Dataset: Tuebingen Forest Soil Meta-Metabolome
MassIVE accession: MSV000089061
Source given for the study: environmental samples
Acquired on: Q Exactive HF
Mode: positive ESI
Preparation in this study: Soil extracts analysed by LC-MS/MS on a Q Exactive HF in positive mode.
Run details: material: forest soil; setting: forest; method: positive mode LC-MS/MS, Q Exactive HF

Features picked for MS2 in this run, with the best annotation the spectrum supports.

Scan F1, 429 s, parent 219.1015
TOP, over 60% | 189.0909 [C12H13O2+]; 219.1012 [C13H15O3+ precursor]
HIGH, 25 to 60% | 105.0702 [C8H9+]; 119.0856 [C9H11+]; 129.0699 [C10H9+]; 131.0856; 133.1012; 151.0389 [C8H7O3+]; 159.0805 [C11H11O+]; 159.1165; 173.1325; 174.0675 [C11H10O2+•]; 175.0751 [C11H11O2+]; 201.0909 [C13H13O2+]
Ion formula C13H15O3+; adduct and structure open. (p = 0.99)

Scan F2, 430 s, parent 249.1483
TOP, over 60% | 81.0704 [C6H9+]; 93.0704 [C7H9+]; 95.0859 [C7H11+]; 105.0702 [C8H9+]; 107.0858 [C8H11+]; 119.0857 [C9H11+]; 121.1013; 133.1011; 145.1014; 208.2059; 209.1327; 233.1156
HIGH, 25 to 60% | 195.1167 [C15H15+]; 249.1493 [C15H21O3+ precursor]
Likely formula C15H20O3 ([M+H]+, ion C15H21O3+). (p = 0.96).
Chance of each structure for C15H20O3 [M+H]+: Atractylenolide III, C=C1CCCC2(C)CC3(O)OC(=O)C(C)=C3CC12, p=0.24; Eremofortin B, CC(C)=C1CC2(C)C(=CC1=O)C1OC1C(O)C2C (in silico), p=0.11; something else, p=0.65

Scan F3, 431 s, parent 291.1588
TOP, over 60% | 227.1429 [C16H19O+]; 245.1537 [C16H21O2+]; 291.1587 [C17H23O4+ precursor]
HIGH, 25 to 60% | 81.0704 [C6H9+]; 93.0703 [C7H9+]; 95.0860 [C7H11+]; 105.0703 [C8H9+]; 107.0495 [C7H7O+]; 107.0859 [C8H11+]; 121.1015; 123.0442 [C7H7O2+]; 159.1171; 175.1116 [C12H15O+]; 229.1582 [C16H21O+]
Ion formula C17H23O4+; adduct and structure open. (p = 0.99)

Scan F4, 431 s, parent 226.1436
TOP, over 60% | 149.0961; 184.1334 [C10H18NO2+]
HIGH, 25 to 60% | 56.0501 [C3H6N+]; 166.1226 [C10H16NO+]; 171.0806
MID, 5 to 25% | 67.0548 [C5H7+]; 70.0294 [C3H4NO+]; 81.0703 [C6H9+]; 95.0859 [C7H11+]; 107.0858 [C8H11+]; 121.1012; 131.0856; 150.0993; 171.1166
Ion formula C12H20NO3+; adduct and structure open. (p = 0.99)

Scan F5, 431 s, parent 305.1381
TOP, over 60% | 177.0545 [C10H9O3+]; 305.1376 [C17H21O5+ precursor]
HIGH, 25 to 60% | 81.0704 [C6H9+]; 93.0703 [C7H9+]; 95.0859 [C7H11+]; 107.0858 [C8H11+]; 203.0704 [C12H11O3+]; 215.1429 [C15H19O+]
MID, 5 to 25% | 105.0702 [C8H9+]; 119.0858 [C9H11+]; 121.1015; 133.1011; 189.0548 [C11H9O3+]; 261.1479
Ion formula C17H21O5+; adduct and structure open. (p = 0.98)

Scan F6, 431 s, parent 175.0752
TOP, over 60% | 175.0753 [C11H11O2+ precursor]
HIGH, 25 to 60% | 147.0803; 160.0518 [C10H8O2+•]
MID, 5 to 25% | 91.0547 [C7H7+]; 105.0701 [C8H9+]; 107.0496 [C7H7O+]; 115.0544 [C9H7+]; 117.0700 [C9H9+]; 119.0857 [C9H11+]; 131.0855; 133.1013; 145.0284 [C9H5O2+]; 145.0648 [C10H9O+]; 148.0965
Ion formula C11H11O2+; adduct and structure open. (p = 1.00) May be an in-source fragment of F1.

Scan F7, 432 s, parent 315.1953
TOP, over 60% | 147.0804; 269.1894; 315.1950 [C20H27O3+ precursor]
HIGH, 25 to 60% | 95.0859 [C7H11+]; 161.0961 [C11H13O+]; 187.1118 [C13H15O+]
MID, 5 to 25% | 81.0704 [C6H9+]; 93.0703 [C7H9+]; 107.0858 [C8H11+]; 109.1015 [C8H13+]; 121.1013; 145.1012; 149.0961; 251.1792 [C19H23+]
Ion formula C20H27O3+; adduct and structure open. Class: Prenol lipids. May be an in-source fragment. (p = 1.00)

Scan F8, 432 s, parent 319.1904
TOP, over 60% | 81.0704 [C6H9+]; 93.0703 [C7H9+]; 95.0859 [C7H11+]; 107.0857 [C8H11+]; 319.1891 [C19H27O4+ precursor]
HIGH, 25 to 60% | 105.0701 [C8H9+]; 109.1014 [C8H13+]; 119.0856 [C9H11+]; 121.1013; 123.0805; 133.1011; 145.1011; 149.0960; 159.1165
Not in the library, but it fragments like 7-ethenyl-1,4a,7-trimethyl-6-oxo-2,3,4,8,8a,9,10,10a-octahydrophenanthrene-1-carboxylic acid (C=CC1(C)CC2CCC3C(C)(C(=O)O)CCCC3(C)C2=CC1=O) offset by +1.9793 = +O -CH2. 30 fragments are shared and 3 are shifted. Ion C19H27O4+, neutral C19H26O4. The link is tentative.

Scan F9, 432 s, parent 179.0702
TOP, over 60% | 147.0440 [C9H7O2+]
MID, 5 to 25% | 91.0546 [C7H7+]; 93.0704 [C7H9+]; 95.0496 [C6H7O+]; 105.0702 [C8H9+]; 107.0857 [C8H11+]; 111.9686; 119.0493 [C8H7O+]; 121.1013; 133.1011; 135.0805; 148.0473; 161.0598 [C10H9O2+]; 179.0707 [C10H11O3+ precursor]
Ion formula C10H11O3+; adduct and structure open. (p = 1.00)

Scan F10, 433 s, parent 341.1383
TOP, over 60% | 137.0597 [C8H9O2+]; 279.1016 [C18H15O3+]; 291.1013 [C19H15O3+]
HIGH, 25 to 60% | 219.0805 [C16H11O+]; 231.0804 [C17H11O+]; 247.0752 [C17H11O2+]; 248.0818; 263.1064 [C18H15O2+]; 292.1060; 341.1372 [C20H21O5+ precursor]
MID, 5 to 25% | 187.0753 [C12H11O2+]; 203.0859 [C16H11+]; 261.0905; 323.1273
Ion formula C20H21O5+; adduct and structure open. (p = 1.00)

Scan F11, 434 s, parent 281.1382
TOP, over 60% | 93.0703 [C7H9+]; 151.0389 [C8H7O3+]; 217.1221 [C14H17O2+]
HIGH, 25 to 60% | 81.0703 [C6H9+]; 95.0860 [C7H11+]; 107.0494 [C7H7O+]; 107.0858 [C8H11+]; 137.0597 [C8H9O2+]; 139.0754 [C8H11O2+]; 147.0804; 185.0957 [C13H13O+]; 195.1176; 225.1274
MID, 5 to 25% | 199.1116 [C14H15O+]
Likely formula C15H20O5 ([M+H]+, ion C15H21O5+). (p = 0.92)

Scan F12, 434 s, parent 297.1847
TOP, over 60% | 145.1012; 297.1845 [C20H25O2+ precursor]
HIGH, 25 to 60% | 157.1012 [C12H13+]; 195.1168 [C15H15+]; 251.1792 [C19H23+]
MID, 5 to 25% | 95.0860 [C7H11+]; 131.0856; 146.1046; 169.1011 [C13H13+]; 209.1324 [C16H17+]; 236.1558 [C18H20+•]; 237.1622; 253.1944; 282.1609
Ion formula C20H25O2+; adduct and structure open. (p = 1.00)

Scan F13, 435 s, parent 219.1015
TOP, over 60% | 189.0908 [C12H13O2+]; 219.1012 [C13H15O3+ precursor]
HIGH, 25 to 60% | 131.0855; 159.0805 [C11H11O+]; 174.0675 [C11H10O2+•]; 201.0908 [C13H13O2+]
MID, 5 to 25% | 95.0858 [C7H11+]; 105.0701 [C8H9+]; 119.0856 [C9H11+]; 129.0699 [C10H9+]; 141.0697 [C11H9+]; 151.0389 [C8H7O3+]; 157.0648 [C11H9O+]; 175.0747
Ion formula C13H15O3+; adduct and structure open. (p = 1.00)

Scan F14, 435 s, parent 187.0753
TOP, over 60% | 187.0753 [C12H11O2+ precursor]
MID, 5 to 25% | 144.0569 [C10H8O+•]; 172.0518 [C11H8O2+•]
LOW, up to 5% | 55.9351; 105.0703 [C8H9+]; 119.0858; 129.0699 [C10H9+]; 131.0856; 133.0649 [C9H9O+]; 145.1012; 147.0804; 159.0810 [C11H11O+]; 173.0556; 174.0679 [C11H10O2+•]
Ion formula C12H11O2+; adduct and structure open. (p = 0.99)

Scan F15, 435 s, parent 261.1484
TOP, over 60% | 197.1326 [C15H17+]; 215.1430 [C15H19O+]; 261.1486 [C16H21O3+ precursor]
HIGH, 25 to 60% | 93.0703 [C7H9+]; 105.0702 [C8H9+]; 107.0858 [C8H11+]; 159.0804 [C11H11O+]; 173.1325 [C13H17+]; 217.1224 [C14H17O2+]
MID, 5 to 25% | 81.0703 [C6H9+]; 95.0859 [C7H11+]; 131.0856; 145.1012; 159.1168
Ion formula C16H21O3+; adduct and structure open. (p = 1.00)

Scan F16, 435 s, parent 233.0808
TOP, over 60% | 175.0753 [C11H11O2+]
HIGH, 25 to 60% | 187.0753 [C12H11O2+]
MID, 5 to 25% | 105.0702 [C8H9+]; 119.0856 [C9H11+]; 129.0700 [C10H9+]; 133.1012; 145.1012; 159.1166; 173.1322; 174.0675 [C11H10O2+•]; 175.1113; 176.0788; 189.0912 [C12H13O2+]; 233.0807 [C13H13O4+ precursor]
Ion formula C13H13O4+; adduct and structure open. (p = 1.00)

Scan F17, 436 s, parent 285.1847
TOP, over 60% | 59.0498 [C3H7O+]; 171.0806 [C12H11O+]; 285.1839 [C19H25O2+ precursor]
HIGH, 25 to 60% | 81.0705 [C6H9+]; 93.0703 [C7H9+]; 95.0859 [C7H11+]; 109.1015 [C8H13+]; 119.0857 [C9H11+]; 120.0558; 159.0805 [C11H11O+]; 227.1429 [C16H19O+]; 229.1220 [C15H17O2+]; 241.1577; 267.1732
Ion formula C19H25O2+; adduct and structure open. (p = 0.99)

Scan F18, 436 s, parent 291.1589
TOP, over 60% | 227.1428 [C16H19O+]; 245.1537 [C16H21O2+]; 291.1589 [C17H23O4+ precursor]
HIGH, 25 to 60% | 81.0705 [C6H9+]; 93.0703 [C7H9+]; 95.0860 [C7H11+]; 105.0702 [C8H9+]; 107.0495 [C7H7O+]; 107.0859 [C8H11+]; 121.1012; 123.0442 [C7H7O2+]; 133.1013; 159.1169; 175.1118 [C12H15O+]
Ion formula C17H23O4+; adduct and structure open. (p = 0.99)

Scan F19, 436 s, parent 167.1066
TOP, over 60% | 81.0704 [C6H9+]; 84.9602; 93.0703 [C7H9+]; 107.0858 [C8H11+]; 121.1013; 128.9508; 167.1066 [C10H15O2+ precursor]
HIGH, 25 to 60% | 79.0548 [C6H7+]; 87.0445 [C4H7O2+]; 95.0859 [C7H11+]; 109.0651 [C7H9O+]; 123.1169 [C9H15+]; 146.9612; 149.0960
Ion formula C10H15O2+; adduct and structure open. (p = 1.00)

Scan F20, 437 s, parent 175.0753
TOP, over 60% | 175.0753 [C11H11O2+ precursor]
HIGH, 25 to 60% | 119.0857 [C9H11+]; 147.0804; 160.0519 [C10H8O2+•]
MID, 5 to 25% | 91.0547 [C7H7+]; 93.0703 [C7H9+]; 105.0702 [C8H9+]; 107.0494 [C7H7O+]; 115.0544 [C9H7+]; 117.0701 [C9H9+]; 131.0856; 133.1012; 145.0284 [C9H5O2+]; 148.0967
Ion formula C11H11O2+; adduct and structure open. (p = 1.00)

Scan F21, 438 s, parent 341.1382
TOP, over 60% | 137.0598 [C8H9O2+]
HIGH, 25 to 60% | 291.1016 [C19H15O3+]
MID, 5 to 25% | 74.0970; 95.0860 [C7H11+]; 107.0858 [C8H11+]; 137.0961 [C9H13O+]; 147.0442 [C9H7O2+]; 151.0390 [C8H7O3+]; 175.0753 [C11H11O2+]; 187.0754 [C12H11O2+]; 189.0913 [C12H13O2+]; 263.1040; 279.1011; 341.1360 [C20H21O5+ precursor]
Ion formula C20H21O5+; adduct and structure open. (p = 1.00)

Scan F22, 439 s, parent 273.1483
TOP, over 60% | 273.1484 [C17H21O3+ precursor]
MID, 5 to 25% | 81.0703 [C6H9+]; 95.0859 [C7H11+]; 119.0856 [C9H11+]; 131.0856; 145.1011; 147.0804; 151.0390 [C8H7O3+]; 157.1013 [C12H13+]; 159.1168; 171.0807 [C12H11O+]; 171.1165 [C13H15+]; 216.0780 [C13H12O3+•]; 227.1428 [C16H19O+]
Ion formula C17H21O3+; adduct and structure open. (p = 0.99)

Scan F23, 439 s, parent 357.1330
TOP, over 60% | 137.0596 [C8H9O2+]
HIGH, 25 to 60% | 151.0389 [C8H7O3+]
MID, 5 to 25% | 74.0970; 138.0630; 175.0754 [C11H11O2+]; 327.1219
LOW, up to 5% | 95.0857; 107.0859 [C8H11+]; 109.0649; 143.0491; 187.0759; 189.0914 [C12H13O2+]; 203.0701; 217.2605
Ion formula C20H21O6+; adduct and structure open. (p = 1.00)

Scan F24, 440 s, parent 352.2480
TOP, over 60% | 74.0970
HIGH, 25 to 60% | 81.0704 [C6H9+]; 93.0704 [C7H9+]; 95.0859 [C7H11+]; 107.0496 [C7H7O+]; 107.0859 [C8H11+]; 121.1012; 137.0595 [C8H9O2+]; 151.0388 [C8H7O3+]; 175.1481 [C13H19+]; 203.1428 [C14H19O+]; 221.1534 [C14H21O2+]; 229.0493
MID, 5 to 25% | 119.0858 [C9H11+]
Ion formula C20H34NO4+; adduct and structure open. (p = 0.99)

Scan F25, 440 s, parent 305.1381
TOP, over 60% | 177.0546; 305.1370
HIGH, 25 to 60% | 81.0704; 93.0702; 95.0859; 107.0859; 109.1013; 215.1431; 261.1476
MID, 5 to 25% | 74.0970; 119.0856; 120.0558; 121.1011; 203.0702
Unknown.

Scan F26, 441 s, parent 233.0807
TOP, over 60% | 175.0753 [C11H11O2+]
HIGH, 25 to 60% | 105.0702 [C8H9+]; 119.0857 [C9H11+]; 133.1012; 145.1012; 159.1168; 175.1119; 187.0751 [C12H11O2+]
MID, 5 to 25% | 107.0858; 131.0857; 189.0913 [C12H13O2+]; 189.1276; 211.9404; 233.0802 [C13H13O4+ precursor]
Ion formula C13H13O4+; adduct and structure open. (p = 1.00)

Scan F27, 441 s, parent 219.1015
TOP, over 60% | 151.0389 [C8H7O3+]; 174.0675 [C11H10O2+•]; 189.0909 [C12H13O2+]; 219.1016 [C13H15O3+ precursor]
HIGH, 25 to 60% | 105.0701 [C8H9+]; 119.0857 [C9H11+]; 131.0856; 159.0806 [C11H11O+]; 159.1168; 161.1326; 173.1327; 175.0750 [C11H11O2+]; 175.1482; 201.0913 [C13H13O2+]
Ion formula C13H15O3+; adduct and structure open. (p = 0.99)

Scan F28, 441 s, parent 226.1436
TOP, over 60% | 149.0962; 184.1334 [C10H18NO2+]
HIGH, 25 to 60% | 56.0502 [C3H6N+]; 67.0549 [C5H7+]; 109.1015 [C8H13+]; 166.1226 [C10H16NO+]; 171.0804
MID, 5 to 25% | 81.0705 [C6H9+]; 93.0704 [C7H9+]; 95.0860 [C7H11+]; 107.0856 [C8H11+]; 121.1012; 185.0963; 185.1342
Ion formula C12H20NO3+; adduct and structure open. (p = 0.99)

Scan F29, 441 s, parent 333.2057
TOP, over 60% | 269.1895; 315.1953 [C20H27O3+]; 333.2049 [C20H29O4+ precursor]
HIGH, 25 to 60% | 81.0704 [C6H9+]; 93.0703 [C7H9+]; 95.0860 [C7H11+]; 107.0858 [C8H11+]; 119.0857 [C9H11+]; 121.1014; 133.1012; 161.0962 [C11H13O+]; 215.1259; 251.1794 [C19H23+]; 287.1996
Ion formula C20H29O4+; adduct and structure open. (p = 1.00)

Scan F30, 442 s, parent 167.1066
TOP, over 60% | 81.0704 [C6H9+]; 84.9602; 107.0859 [C8H11+]; 121.1014; 167.1066 [C10H15O2+ precursor]
HIGH, 25 to 60% | 79.0548 [C6H7+]; 87.0445 [C4H7O2+]; 93.0704 [C7H9+]; 95.0860 [C7H11+]; 109.0651 [C7H9O+]; 128.9509; 146.9613; 149.0963
MID, 5 to 25% | 123.0807
Likely formula C10H14O2 ([M+H]+, ion C10H15O2+). (p = 0.92)

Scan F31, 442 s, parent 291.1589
TOP, over 60% | 227.1430 [C16H19O+]; 245.1535 [C16H21O2+]; 291.1585 [C17H23O4+ precursor]
HIGH, 25 to 60% | 81.0704 [C6H9+]; 93.0703 [C7H9+]; 95.0859 [C7H11+]; 105.0701 [C8H9+]; 107.0495; 107.0859 [C8H11+]; 119.0858 [C9H11+]; 121.1014; 133.1012; 159.1169; 175.1119 [C12H15O+]
Level 3: related to the [M+H]+ ion of 7alpha-Hydroxydehydrocostus lactone, C=C1CCC2(O)C(=C)C(=O)OC2C2C(=C)CCC12, with +C2H4O (+44.0262 Da). (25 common, 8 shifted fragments) That gives C17H22O4 ([M+H]+). The link is tentative.

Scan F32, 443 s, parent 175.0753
TOP, over 60% | 175.0753 [C11H11O2+ precursor]
HIGH, 25 to 60% | 119.0857 [C9H11+]; 147.0805; 160.0518 [C10H8O2+•]
MID, 5 to 25% | 91.0547 [C7H7+]; 104.0709; 105.0701 [C8H9+]; 107.0495 [C7H7O+]; 115.0544 [C9H7+]; 117.0700 [C9H9+]; 131.0856; 133.1011; 145.0285 [C9H5O2+]; 148.0965
Ion formula C11H11O2+; adduct and structure open. (p = 1.00)

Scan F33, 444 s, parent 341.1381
TOP, over 60% | 137.0597 [C8H9O2+]
HIGH, 25 to 60% | 291.1014 [C19H15O3+]
MID, 5 to 25% | 74.0970; 81.0705 [C6H9+]; 95.0859 [C7H11+]; 138.0632; 147.0440 [C9H7O2+]; 151.0390 [C8H7O3+]; 175.0755 [C11H11O2+]; 187.0754 [C12H11O2+]; 189.0905 [C12H13O2+]; 263.1054; 279.1008; 341.1371 [C20H21O5+ precursor]
Ion formula C20H21O5+; adduct and structure open. (p = 1.00)
